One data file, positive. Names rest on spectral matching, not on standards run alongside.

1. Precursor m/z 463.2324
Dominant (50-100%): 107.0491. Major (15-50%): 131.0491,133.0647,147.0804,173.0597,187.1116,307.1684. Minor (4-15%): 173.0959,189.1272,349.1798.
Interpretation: 2-[1,7-bis(4-hydroxyphenyl)heptan-3-yloxy]-6-(hydroxymethyl)oxane-3,4,5-triol, C25H34O8, [M+H]+, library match (level 2). SMILES OCC1OC(OC(CCCCc2ccc(O)cc2)CCc2ccc(O)cc2)C(O)C(O)C1O Isomers are not excluded. Compound class: Diarylheptanoids. Retention 159 s.
Peak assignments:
  107.0491 C7H7O+
  131.0491 C9H7O+
  133.0647 C9H9O+
  147.0804 C10H11O+
  173.0597 C11H9O2+
  173.0959 C12H13O+
  187.1116 C13H15O+
  189.1272 C13H17O+
  349.1798 C23H25O3+ loss of C2H10O5

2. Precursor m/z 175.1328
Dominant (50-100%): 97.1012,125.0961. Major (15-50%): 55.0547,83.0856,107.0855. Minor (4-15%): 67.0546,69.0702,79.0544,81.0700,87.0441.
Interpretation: C9H19O3+; most likely C9H18O3 as [M+H]+. No structure assigned. Confidence 0.99. Retention 160 s.
Peak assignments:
  55.0547 C4H7+ loss of C5H12O3
  67.0546 C5H7+ loss of C4H12O3
  69.0702 C5H9+ loss of C4H10O3
  79.0544 C6H7+ loss of C3H12O3
  81.0700 C6H9+ loss of C3H10O3
  83.0856 C6H11+ loss of C3H8O3
  87.0441 C4H7O2+ loss of C5H12O
  97.1012 C7H13+ loss of C2H6O3
  107.0855 C8H11+ loss of CH8O3
  125.0961 C8H13O+ loss of CH6O2

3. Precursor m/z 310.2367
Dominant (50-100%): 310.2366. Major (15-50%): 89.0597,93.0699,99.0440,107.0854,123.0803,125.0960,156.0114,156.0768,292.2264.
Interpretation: Ion formula C18H32NO3+; adduct and structure open. Confidence 1.00. Retention 160 s.
Peak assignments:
  93.0699 C7H9+
  99.0440 C5H7O2+
  107.0854 C8H11+
  123.0803 C8H11O+ loss of C10H21NO2
  125.0960 C8H13O+ loss of C10H19NO2
  292.2264 C18H30NO2+ loss of H2O
  310.2366 C18H32NO3+ (precursor)

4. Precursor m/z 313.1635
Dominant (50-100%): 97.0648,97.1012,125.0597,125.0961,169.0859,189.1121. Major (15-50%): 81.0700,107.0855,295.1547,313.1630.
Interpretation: Ion formula C16H25O6+; adduct and structure open. Possibly formed in the source. Confidence 0.98. Retention 163 s.
Peak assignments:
  81.0700 C6H9+
  97.0648 C6H9O+
  97.1012 C7H13+
  107.0855 C8H11+
  125.0597 C7H9O2+ loss of C9H16O4
  125.0961 C8H13O+ loss of C8H12O5
  169.0859 C9H13O3+ loss of C7H12O3
  189.1121 C9H17O4+ loss of C7H8O2
  295.1547 C16H23O5+ loss of H2O
  313.1630 C16H25O6+ (precursor)

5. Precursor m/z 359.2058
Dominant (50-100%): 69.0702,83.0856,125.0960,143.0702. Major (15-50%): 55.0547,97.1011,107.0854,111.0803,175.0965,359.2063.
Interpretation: Ion formula C18H31O7+; adduct and structure open. Confidence 0.94. Retention 163 s.
Peak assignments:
  55.0547 C4H7+
  69.0702 C5H9+
  83.0856 C6H11+
  97.1011 C7H13+
  107.0854 C8H11+
  111.0803 C7H11O+
  125.0960 C8H13O+
  143.0702 C7H11O3+
  175.0965 C8H15O4+ loss of C10H16O3
  359.2063 C18H31O7+ (precursor)

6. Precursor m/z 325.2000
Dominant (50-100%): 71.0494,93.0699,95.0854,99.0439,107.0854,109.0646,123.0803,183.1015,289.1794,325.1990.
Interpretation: C18H29O5+; most likely C18H28O5 as [M+H]+. No structure assigned. Confidence 0.84. Retention 164 s.
Peak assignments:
  71.0494 C4H7O+
  93.0699 C7H9+
  95.0854 C7H11+
  99.0439 C5H7O2+
  107.0854 C8H11+
  109.0646 C7H9O+
  123.0803 C8H11O+
  183.1015 C10H15O3+ loss of C8H14O2
  289.1794 C18H25O3+ loss of 2 H2O
  325.1990 C18H29O5+ (precursor)
Candidates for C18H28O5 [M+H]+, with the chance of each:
  0.09 Hymeglusin, CC(=CC(=O)O)C=C(C)CC(C)CCCCC1OC(=O)C1CO
  0.05 CC12CC3OCCCC3OC1CC1OC3CCCOC3CC1O2
  0.86 something else

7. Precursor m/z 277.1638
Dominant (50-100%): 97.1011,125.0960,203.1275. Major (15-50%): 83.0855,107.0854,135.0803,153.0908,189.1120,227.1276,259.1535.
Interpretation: C13H25O6+; most likely C13H24O6 as [M+H]+. No structure assigned. Confidence 1.00. Retention 164 s.
Peak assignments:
  83.0855 C6H11+ loss of C7H14O6
  97.1011 C7H13+ loss of C6H12O6
  107.0854 C8H11+ loss of C5H14O6
  125.0960 C8H13O+ loss of C5H12O5
  135.0803 C9H11O+ loss of C4H14O5
  189.1120 C9H17O4+ loss of C4H8O2
  203.1275 C10H19O4+ loss of C3H6O2
  227.1276 C12H19O4+ loss of CH6O2
  259.1535 C13H23O5+ loss of H2O
Candidates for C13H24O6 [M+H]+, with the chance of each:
  0.14 9-O-(2,3-dihydroxypropyl) 1-O-methyl nonanedioate, COC(=O)CCCCCCCC(=O)OCC(O)CO (in silico)
  0.86 something else

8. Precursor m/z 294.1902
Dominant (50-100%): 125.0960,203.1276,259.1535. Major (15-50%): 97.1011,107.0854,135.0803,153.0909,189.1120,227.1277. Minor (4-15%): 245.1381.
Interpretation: C13H28NO6+; most likely C13H24O6 as [M+NH4]+. No structure assigned. Confidence 1.00. Retention 164 s.
Peak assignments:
  97.1011 C7H13+ loss of C6H15NO6
  107.0854 C8H11+ loss of C5H17NO6
  125.0960 C8H13O+ loss of C5H15NO5
  135.0803 C9H11O+ loss of C4H17NO5
  153.0909 C9H13O2+ loss of C4H15NO4
  189.1120 C9H17O4+ loss of C4H11NO2
  203.1276 C10H19O4+ loss of C3H9NO2
  227.1277 C12H19O4+ loss of CH9NO2
  245.1381 C12H21O5+ loss of CH7NO
  259.1535 C13H23O5+ loss of H2O + NH3
Candidates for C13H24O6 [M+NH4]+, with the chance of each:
  0.09 9-O-(2,3-dihydroxypropyl) 1-O-methyl nonanedioate, COC(=O)CCCCCCCC(=O)OCC(O)CO (in silico)
  0.03 COC(=O)CCCCCCCC(=O)OC(CO)CO (in silico)
  0.88 something else

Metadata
Source given for the study: environmental samples
Acquired on: Q Exactive
Preparation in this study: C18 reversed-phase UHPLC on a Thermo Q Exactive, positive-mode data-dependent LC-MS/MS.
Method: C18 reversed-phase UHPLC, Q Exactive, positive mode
Dataset: EMP 500 Metabolomics
